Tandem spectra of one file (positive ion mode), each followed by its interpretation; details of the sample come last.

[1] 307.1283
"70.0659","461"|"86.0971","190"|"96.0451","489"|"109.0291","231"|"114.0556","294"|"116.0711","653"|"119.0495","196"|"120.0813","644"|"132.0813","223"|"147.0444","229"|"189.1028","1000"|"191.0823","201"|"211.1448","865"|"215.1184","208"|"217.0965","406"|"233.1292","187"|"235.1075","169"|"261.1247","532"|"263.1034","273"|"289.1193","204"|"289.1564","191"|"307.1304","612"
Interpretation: Fragment formulas: 261.1247 C14H17N2O3+, 189.1028 C11H13N2O+, 120.0813 C8H10N+, 116.0711 C5H10NO2+. Likely formula C15H18N2O5 ([M+H]+, ion C15H19N2O5+). Estimated probability 0.86. Retention time: 7.7 min.

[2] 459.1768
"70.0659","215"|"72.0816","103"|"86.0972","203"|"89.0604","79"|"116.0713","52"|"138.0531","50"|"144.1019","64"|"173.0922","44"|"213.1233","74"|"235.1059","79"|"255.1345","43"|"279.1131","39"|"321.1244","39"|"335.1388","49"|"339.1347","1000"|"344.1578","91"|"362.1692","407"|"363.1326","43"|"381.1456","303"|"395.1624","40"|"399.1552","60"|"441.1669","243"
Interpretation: Main product ions: 441.1669 C23H25N2O7+, 381.1456 C21H21N2O5+, 339.1347 C19H19N2O4+. Likely formula C23H26N2O8 ([M+H]+, ion C23H27N2O8+). Estimated probability 0.95. Retention time: 7.7 min.

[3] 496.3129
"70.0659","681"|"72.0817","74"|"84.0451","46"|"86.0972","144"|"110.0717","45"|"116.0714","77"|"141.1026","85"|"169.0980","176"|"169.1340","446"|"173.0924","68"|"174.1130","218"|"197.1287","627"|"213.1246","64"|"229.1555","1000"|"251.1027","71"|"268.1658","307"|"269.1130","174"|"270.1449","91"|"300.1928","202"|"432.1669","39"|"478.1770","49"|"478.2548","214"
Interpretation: Likely formula C24H41N5O6 ([M+H]+, ion C24H42N5O6+). Likely class: Polypeptides. Estimated probability 1.00. Retention time: 7.7 min.

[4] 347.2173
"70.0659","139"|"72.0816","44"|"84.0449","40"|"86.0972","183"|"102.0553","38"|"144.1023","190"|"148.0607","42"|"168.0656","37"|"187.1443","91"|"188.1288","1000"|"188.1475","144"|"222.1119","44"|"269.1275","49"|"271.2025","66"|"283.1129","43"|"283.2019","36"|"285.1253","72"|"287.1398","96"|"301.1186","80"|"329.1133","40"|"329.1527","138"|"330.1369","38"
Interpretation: Assigned ions: 188.1288 C9H18NO3+, 144.1023 C7H14NO2+, 86.0972 C5H12N+. Likely formula C16H30N2O6 ([M+H]+, ion C16H31N2O6+). Likely class: Carboxylic acids and derivatives. Estimated probability 0.98. Retention time: 7.7 min.

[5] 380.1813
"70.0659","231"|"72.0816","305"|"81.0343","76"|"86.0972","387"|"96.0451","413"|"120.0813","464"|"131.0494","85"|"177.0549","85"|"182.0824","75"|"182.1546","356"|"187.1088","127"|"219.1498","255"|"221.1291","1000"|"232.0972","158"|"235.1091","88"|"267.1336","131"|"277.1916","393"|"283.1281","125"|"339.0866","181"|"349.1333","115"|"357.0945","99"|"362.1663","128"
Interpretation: Assigned ions: 277.1916 C16H25N2O2+, 221.1291 C12H17N2O2+, 182.1546 C11H20NO+, 120.0813 C8H10N+, 96.0451 C5H6NO+, 86.0972 C5H12N+. Likely formula C18H25N3O6 ([M+H]+, ion C18H26N3O6+). Estimated probability 0.99. Retention time: 7.7 min.

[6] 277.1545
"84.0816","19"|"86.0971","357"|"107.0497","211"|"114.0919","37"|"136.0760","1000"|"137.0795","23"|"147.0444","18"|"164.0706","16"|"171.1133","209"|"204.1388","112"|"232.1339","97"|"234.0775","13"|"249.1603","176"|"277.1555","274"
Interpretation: Neutral formula C15H20N2O3 ([M+H]+); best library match Cyclo(Tyr-Leu), SMILES c1cc(O)ccc1CC1NC(=O)C(CC(C)C)NC1=O. No standard was run, so an isomer is possible. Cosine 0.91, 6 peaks. Retention time: 7.7 min.

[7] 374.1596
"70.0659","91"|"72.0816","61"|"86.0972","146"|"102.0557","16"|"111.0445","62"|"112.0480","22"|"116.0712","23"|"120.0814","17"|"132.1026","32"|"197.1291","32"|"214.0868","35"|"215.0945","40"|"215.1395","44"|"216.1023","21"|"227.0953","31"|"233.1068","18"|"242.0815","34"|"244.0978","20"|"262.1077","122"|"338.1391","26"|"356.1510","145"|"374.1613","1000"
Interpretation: Ion formula C20H24NO6+; adduct and structure open. Estimated probability 0.96. Retention time: 7.7 min.

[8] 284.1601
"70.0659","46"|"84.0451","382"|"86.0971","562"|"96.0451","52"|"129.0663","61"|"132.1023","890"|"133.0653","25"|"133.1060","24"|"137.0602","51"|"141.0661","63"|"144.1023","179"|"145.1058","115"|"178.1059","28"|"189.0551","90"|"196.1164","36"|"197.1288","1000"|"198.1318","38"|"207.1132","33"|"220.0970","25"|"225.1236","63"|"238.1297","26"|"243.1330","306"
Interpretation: Ion formula C13H22N3O4+; adduct and structure open. This ion alone may not settle the call. Estimated probability 0.91. Retention time: 7.7 min.

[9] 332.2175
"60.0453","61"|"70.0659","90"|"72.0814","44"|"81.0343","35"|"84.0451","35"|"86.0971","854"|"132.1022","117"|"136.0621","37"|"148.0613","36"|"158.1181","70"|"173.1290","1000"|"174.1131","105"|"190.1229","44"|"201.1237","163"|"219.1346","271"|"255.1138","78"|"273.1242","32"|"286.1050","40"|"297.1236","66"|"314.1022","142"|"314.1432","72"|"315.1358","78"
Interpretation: Fragment formulas: 173.1290 C8H17N2O2+, 86.0971 C5H12N+. Likely formula C15H29N3O5 ([M+H]+, ion C15H30N3O5+). Estimated probability 0.98. Retention time: 7.7 min.

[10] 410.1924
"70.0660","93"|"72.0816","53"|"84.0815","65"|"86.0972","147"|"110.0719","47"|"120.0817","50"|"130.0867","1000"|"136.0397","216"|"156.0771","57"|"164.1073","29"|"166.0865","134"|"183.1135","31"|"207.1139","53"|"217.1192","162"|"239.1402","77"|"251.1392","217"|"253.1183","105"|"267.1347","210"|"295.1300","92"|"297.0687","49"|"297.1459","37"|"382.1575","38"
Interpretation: Fragment formulas: 267.1347 C13H19N2O4+, 251.1392 C13H19N2O3+, 217.1192 C9H17N2O4+, 136.0397 C7H6NO2+, 130.0867 C6H12NO2+, 86.0972 C5H12N+. Likely formula C19H27N3O7 ([M+H]+, ion C19H28N3O7+). Estimated probability 0.92. Retention time: 7.7 min.

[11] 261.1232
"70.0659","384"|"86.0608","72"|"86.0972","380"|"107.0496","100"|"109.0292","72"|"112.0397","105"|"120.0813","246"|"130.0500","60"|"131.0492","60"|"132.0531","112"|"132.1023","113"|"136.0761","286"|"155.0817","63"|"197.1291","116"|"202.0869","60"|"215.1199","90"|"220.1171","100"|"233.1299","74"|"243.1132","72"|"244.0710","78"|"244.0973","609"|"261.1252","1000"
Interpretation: Main product ions: 244.0973 C14H14NO3+, 136.0761 C8H10NO+, 86.0972 C5H12N+, 70.0659 C4H8N+. Ion formula C14H17N2O3+; adduct and structure open. Likely class: Carboxylic acids and derivatives. Estimated probability 1.00. Retention time: 7.7 min.

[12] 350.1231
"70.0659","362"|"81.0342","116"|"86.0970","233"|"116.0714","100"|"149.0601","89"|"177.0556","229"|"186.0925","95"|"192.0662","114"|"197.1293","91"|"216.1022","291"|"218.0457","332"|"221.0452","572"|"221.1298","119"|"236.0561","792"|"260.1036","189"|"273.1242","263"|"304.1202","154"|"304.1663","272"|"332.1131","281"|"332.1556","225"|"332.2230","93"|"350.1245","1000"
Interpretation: Peaks explained: 236.0561 C11H10NO5+, 221.0452 C11H9O5+, 70.0659 C4H8N+. Likely formula C17H19NO7 ([M+H]+, ion C17H20NO7+). Estimated probability 0.85. Retention time: 7.7 min.

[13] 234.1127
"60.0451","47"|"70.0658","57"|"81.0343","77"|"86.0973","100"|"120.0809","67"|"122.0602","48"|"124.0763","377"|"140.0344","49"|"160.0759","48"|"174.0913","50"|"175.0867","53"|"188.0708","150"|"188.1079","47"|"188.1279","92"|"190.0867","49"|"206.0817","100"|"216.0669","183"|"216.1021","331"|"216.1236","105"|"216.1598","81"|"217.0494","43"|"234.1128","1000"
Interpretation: Assigned ions: 216.1021 C13H14NO2+, 188.0708 C11H10NO2+, 124.0763 C7H10NO+. Ion formula C13H16NO3+; adduct and structure open. Estimated probability 0.99. Retention time: 7.7 min.

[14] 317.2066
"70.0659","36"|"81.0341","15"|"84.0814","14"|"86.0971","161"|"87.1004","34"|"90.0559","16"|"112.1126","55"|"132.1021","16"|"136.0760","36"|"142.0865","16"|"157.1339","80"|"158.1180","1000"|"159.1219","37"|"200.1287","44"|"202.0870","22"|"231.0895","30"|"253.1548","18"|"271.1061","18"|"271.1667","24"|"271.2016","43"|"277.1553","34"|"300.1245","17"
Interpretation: Fragments: 158.1180 C8H16NO2+, 86.0971 C5H12N+. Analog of Pro-ile (CCC(C)C(NC(=O)C1CCCN1)C(=O)O); mass difference +88.0524, +C4H8O2. 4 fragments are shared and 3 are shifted. Ion C15H29N2O5+, neutral C15H28N2O5. The link is tentative. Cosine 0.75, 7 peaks. Retention time: 7.7 min.

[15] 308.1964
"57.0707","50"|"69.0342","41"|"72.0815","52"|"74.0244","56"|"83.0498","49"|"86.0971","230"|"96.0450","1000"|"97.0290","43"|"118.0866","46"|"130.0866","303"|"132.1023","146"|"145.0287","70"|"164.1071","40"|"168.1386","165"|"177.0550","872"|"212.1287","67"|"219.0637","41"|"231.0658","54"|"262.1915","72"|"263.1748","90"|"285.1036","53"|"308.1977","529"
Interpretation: Assigned ions: 177.0550 C10H9O3+, 96.0450 C5H6NO+. Ion formula probably C16H26N3O3+. Estimated probability 0.82. Retention time: 7.7 min.

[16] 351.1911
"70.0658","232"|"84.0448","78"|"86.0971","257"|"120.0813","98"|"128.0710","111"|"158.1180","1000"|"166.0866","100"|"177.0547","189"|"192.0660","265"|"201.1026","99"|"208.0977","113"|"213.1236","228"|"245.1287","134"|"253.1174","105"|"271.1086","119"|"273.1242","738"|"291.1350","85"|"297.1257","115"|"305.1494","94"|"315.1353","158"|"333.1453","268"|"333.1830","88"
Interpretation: Assigned ions: 273.1242 C15H17N2O3+, 158.1180 C8H16NO2+. Likely formula C18H26N2O5 ([M+H]+, ion C18H27N2O5+). Estimated probability 0.82. Retention time: 7.8 min.

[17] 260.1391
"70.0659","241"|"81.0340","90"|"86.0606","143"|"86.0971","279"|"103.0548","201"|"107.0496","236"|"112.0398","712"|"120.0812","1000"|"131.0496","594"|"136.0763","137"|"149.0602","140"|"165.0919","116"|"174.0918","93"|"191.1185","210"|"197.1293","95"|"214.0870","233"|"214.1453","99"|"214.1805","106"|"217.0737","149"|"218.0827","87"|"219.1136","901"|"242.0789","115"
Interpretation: Main product ions: 219.1136 C12H15N2O2+, 131.0496 C9H7O+, 120.0812 C8H10N+, 112.0398 C5H6NO2+. Ion formula probably C14H18N3O2+. Estimated probability 0.82. Retention time: 7.8 min.

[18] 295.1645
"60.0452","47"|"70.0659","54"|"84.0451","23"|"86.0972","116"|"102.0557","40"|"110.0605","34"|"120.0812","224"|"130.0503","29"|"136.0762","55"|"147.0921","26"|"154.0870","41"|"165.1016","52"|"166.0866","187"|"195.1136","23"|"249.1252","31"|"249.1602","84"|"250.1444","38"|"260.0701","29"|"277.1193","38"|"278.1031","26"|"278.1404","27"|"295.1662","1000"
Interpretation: Main product ions: 249.1602 C14H21N2O2+, 166.0866 C9H12NO2+, 120.0812 C8H10N+, 86.0972 C5H12N+. Likely formula C15H22N2O4 ([M+H]+, ion C15H23N2O4+). Likely class: Carboxylic acids and derivatives. Estimated probability 0.94. Retention time: 7.8 min.

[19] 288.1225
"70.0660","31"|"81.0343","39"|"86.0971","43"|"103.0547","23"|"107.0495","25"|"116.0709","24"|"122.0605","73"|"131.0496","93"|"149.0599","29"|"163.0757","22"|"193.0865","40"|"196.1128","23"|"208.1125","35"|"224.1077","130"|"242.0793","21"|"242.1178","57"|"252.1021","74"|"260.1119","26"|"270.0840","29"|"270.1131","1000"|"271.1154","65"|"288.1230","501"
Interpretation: Fragments: 270.1131 C16H16NO3+, 252.1021 C16H14NO2+, 224.1077 C15H14NO+, 131.0496 C9H7O+. Ion formula C16H18NO4+; adduct and structure open. Estimated probability 1.00. Retention time: 7.8 min.

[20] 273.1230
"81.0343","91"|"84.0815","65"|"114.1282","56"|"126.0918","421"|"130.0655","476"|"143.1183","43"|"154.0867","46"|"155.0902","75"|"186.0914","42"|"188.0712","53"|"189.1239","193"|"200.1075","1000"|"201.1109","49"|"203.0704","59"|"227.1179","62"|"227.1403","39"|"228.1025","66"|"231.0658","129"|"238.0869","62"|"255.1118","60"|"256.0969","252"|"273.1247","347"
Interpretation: Peaks explained: 200.1075 C13H14NO+, 130.0655 C9H8N+, 126.0918 C7H12NO+, 81.0343 C5H5O+. Ion formula C15H17N2O3+; adduct and structure open. Estimated probability 0.98. Retention time: 7.8 min.

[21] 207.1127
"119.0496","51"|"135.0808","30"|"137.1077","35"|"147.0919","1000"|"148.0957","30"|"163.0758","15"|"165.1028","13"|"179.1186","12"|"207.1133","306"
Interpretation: Fragments: 147.0919 C9H11N2+, 119.0496 C8H7O+. Ion formula C11H15N2O2+; adduct and structure open. Estimated probability 0.99. Retention time: 7.8 min.

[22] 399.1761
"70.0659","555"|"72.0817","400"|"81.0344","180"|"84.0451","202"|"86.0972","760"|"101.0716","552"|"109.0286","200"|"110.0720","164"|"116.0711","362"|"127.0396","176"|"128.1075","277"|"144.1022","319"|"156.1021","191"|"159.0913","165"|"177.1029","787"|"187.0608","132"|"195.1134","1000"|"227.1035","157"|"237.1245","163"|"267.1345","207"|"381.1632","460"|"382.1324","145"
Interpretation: Assigned ions: 195.1134 C10H15N2O2+, 177.1029 C10H13N2O+. Best formula C18H26N2O8 as [M+H]+; not identified further. Retention time: 7.8 min.

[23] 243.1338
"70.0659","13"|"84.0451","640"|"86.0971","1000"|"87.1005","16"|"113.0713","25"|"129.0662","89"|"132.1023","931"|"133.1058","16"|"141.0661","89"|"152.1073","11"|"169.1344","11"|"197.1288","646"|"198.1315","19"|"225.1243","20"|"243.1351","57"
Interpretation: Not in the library, but it fragments like Pyroglutamylvaline (CC(C)C(NC(=O)C1CCC(=O)N1)C(=O)O) offset by +14.0157 = +CH2. 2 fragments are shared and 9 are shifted. That gives C11H18N2O4 ([M+H]+). Most simply one more CH2 (methylated form or homolog), position undetermined. The scaffold is a hypothesis. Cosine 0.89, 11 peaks. Retention time: 7.8 min.

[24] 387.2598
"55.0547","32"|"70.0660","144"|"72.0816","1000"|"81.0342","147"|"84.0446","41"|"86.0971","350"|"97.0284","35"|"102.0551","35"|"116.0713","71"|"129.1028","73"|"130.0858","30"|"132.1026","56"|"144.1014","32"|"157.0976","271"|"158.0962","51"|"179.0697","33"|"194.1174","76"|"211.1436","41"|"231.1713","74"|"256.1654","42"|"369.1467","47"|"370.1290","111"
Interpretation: Main product ions: 157.0976 C7H13N2O2+, 86.0971 C5H12N+, 81.0342 C5H5O+, 72.0816 C4H10N+. Likely formula C18H34N4O5 ([M+H]+, ion C18H35N4O5+). Estimated probability 0.98. Retention time: 7.8 min.

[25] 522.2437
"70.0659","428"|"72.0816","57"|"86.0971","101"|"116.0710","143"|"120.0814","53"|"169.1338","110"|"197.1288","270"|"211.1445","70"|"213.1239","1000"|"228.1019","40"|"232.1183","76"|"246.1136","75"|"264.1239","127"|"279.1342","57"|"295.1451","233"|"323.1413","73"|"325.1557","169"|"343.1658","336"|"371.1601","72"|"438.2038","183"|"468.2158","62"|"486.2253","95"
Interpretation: Assigned ions: 343.1658 C19H23N2O4+, 213.1239 C10H17N2O3+, 197.1288 C10H17N2O2+, 70.0659 C4H8N+. Likely formula C25H35N3O9 ([M+H]+, ion C25H36N3O9+). Likely class: Carboxylic acids and derivatives. Estimated probability 0.97. Retention time: 7.8 min.
Structure candidates for C25H35N3O9 [M+H]+, most likely first: 0.16 O=C(CNC(Cc1ccccc1)C(=O)N1CCCC1C(=O)N1CCCC1C(=O)O)C(O)C(O)C(O)CO (in silico); 0.84 not listed

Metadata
Source given for the study: cereal vinegar sediment (food)
Mass spectrometer: Q Exactive HF-X
Sample: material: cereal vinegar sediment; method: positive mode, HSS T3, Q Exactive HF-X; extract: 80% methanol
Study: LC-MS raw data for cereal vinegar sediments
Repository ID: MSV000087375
